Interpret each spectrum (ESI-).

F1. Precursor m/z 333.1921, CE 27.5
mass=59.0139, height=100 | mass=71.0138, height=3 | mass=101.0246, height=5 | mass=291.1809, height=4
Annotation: Ion C16H29O7-, likely [M-H]- of C16H30O7; structure open.

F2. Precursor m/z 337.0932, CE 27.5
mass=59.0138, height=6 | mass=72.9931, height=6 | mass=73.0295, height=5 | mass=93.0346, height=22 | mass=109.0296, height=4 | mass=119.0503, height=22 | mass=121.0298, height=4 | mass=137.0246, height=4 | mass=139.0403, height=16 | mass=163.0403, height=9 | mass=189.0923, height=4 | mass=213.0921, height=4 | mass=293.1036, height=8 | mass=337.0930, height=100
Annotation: Peaks explained: 163.0403 C9H7O3-, 139.0403 C7H7O3-, 119.0503 C8H7O-, 93.0346 C6H5O-. Ion formula C16H17O8-; adduct and structure open. Class: Organooxygen compounds.

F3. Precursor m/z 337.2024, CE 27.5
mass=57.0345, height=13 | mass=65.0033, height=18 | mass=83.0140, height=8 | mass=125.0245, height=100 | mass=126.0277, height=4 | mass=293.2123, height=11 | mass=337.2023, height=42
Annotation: Peaks explained: 125.0245 C6H5O3-, 65.0033 C4HO-. Ion C19H29O5-, likely [M-H]- of C19H30O5; structure open.
Ranked candidates for C19H30O5 [M-H]-: 0.08 O=C(CCCCCCCCCCCCO)Cc1cc(O)cc(=O)o1 (in silico) | 0.07 O=C(CCCCCCCCCCCCO)c1c(O)cc(O)cc1O (in silico) | 0.85 not listed

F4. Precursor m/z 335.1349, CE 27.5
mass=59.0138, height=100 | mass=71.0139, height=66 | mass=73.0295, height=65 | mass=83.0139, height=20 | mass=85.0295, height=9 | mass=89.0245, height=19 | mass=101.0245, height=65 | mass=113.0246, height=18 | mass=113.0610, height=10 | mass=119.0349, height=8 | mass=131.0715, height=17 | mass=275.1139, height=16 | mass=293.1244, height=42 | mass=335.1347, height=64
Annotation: Ion formula C14H23O9-; adduct and structure open.

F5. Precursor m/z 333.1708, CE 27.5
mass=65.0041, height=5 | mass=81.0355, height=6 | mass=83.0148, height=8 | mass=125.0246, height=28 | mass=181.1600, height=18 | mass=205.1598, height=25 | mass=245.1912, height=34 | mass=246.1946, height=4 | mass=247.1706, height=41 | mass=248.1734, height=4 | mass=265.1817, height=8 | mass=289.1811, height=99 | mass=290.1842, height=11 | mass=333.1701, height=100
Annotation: Ion C19H25O5-, likely [M-H]- of C19H26O5; structure open.

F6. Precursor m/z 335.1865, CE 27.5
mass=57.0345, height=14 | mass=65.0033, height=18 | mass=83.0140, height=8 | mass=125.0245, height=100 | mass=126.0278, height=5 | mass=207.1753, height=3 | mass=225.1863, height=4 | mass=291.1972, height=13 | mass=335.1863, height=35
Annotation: Ion C19H27O5-, likely [M-H]- of C19H28O5; structure open.
Ranked candidates for C19H28O5 [M-H]-: 0.34 CCCCCCCCCCC(O)=CC(=O)c1c(O)cc(O)cc1O | 0.11 CCCCCCCCCCC1(O)CC(=O)c2c(O)cc(O)cc2O1 (in silico) | 0.03 CCCCCCCCCCC(=O)CC(=O)Cc1cc(O)cc(=O)o1 (in silico) | 0.52 not listed

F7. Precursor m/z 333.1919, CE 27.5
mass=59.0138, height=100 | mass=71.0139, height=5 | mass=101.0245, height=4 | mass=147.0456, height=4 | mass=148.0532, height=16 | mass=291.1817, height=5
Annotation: Ion C16H29O7-, likely [M-H]- of C16H30O7; structure open. Class: Fatty Acyls.

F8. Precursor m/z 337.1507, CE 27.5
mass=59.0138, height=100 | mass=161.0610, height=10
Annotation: Ion formula C14H25O9-; adduct and structure open.

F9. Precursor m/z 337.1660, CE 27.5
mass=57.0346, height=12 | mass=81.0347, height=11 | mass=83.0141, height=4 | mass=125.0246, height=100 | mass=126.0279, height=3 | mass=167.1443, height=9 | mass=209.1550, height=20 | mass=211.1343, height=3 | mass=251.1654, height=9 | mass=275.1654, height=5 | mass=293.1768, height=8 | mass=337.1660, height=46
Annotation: Ion C18H25O6-, likely [M-H]- of C18H26O6; structure open.
Ranked candidates for C18H26O6 [M-H]-: 0.08 O=C(O)CCCCCCCCCCC(=O)c1c(O)cc(O)cc1O (in silico) | 0.08 O=C(O)CCCCCCCCCCC(=O)Cc1cc(O)cc(=O)o1 (in silico) | 0.84 not listed

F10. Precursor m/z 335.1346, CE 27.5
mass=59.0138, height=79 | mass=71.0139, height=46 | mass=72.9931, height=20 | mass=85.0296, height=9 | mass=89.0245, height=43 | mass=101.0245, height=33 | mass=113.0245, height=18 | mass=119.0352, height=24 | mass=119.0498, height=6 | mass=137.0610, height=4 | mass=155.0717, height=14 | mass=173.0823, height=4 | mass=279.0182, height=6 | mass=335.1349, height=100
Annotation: Main product ions: 71.0139 C3H3O2-, 59.0138 C2H3O2-. Ion C14H23O9-, likely [M-H]- of C14H24O9; structure open.

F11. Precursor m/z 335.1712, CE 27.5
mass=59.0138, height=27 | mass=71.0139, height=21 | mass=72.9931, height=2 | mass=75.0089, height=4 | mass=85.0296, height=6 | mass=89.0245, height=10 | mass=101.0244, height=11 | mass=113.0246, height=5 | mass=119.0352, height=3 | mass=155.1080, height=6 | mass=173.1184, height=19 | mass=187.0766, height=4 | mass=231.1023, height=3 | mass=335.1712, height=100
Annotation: Ion C15H27O8-, likely [M-H]- of C15H28O8; structure open.
Ranked candidates for C15H28O8 [M-H]-: 0.16 O=C(O)CCCCCCCCOC1OC(CO)C(O)C(O)C1O (in silico) | 0.84 not listed

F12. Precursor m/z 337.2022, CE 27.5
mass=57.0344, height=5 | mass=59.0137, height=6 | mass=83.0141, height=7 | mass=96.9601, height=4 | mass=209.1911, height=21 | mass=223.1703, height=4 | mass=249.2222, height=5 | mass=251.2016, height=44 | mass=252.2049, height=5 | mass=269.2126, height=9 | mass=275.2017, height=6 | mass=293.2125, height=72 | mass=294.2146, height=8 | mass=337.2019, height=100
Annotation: Ion C19H29O5-, likely [M-H]- of C19H30O5; structure open.
Ranked candidates for C19H30O5 [M-H]-: 0.18 O=C(O)CCCCCCCCCCCCCc1cc(O)cc(=O)o1 (in silico) | 0.82 not listed

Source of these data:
Species named by the depositors: Nephrolepis auriculata
Acquired on: Q Exactive
Title: Reference metabolome of Nephrolepis auriculata, several tissues, redundant spectra removed
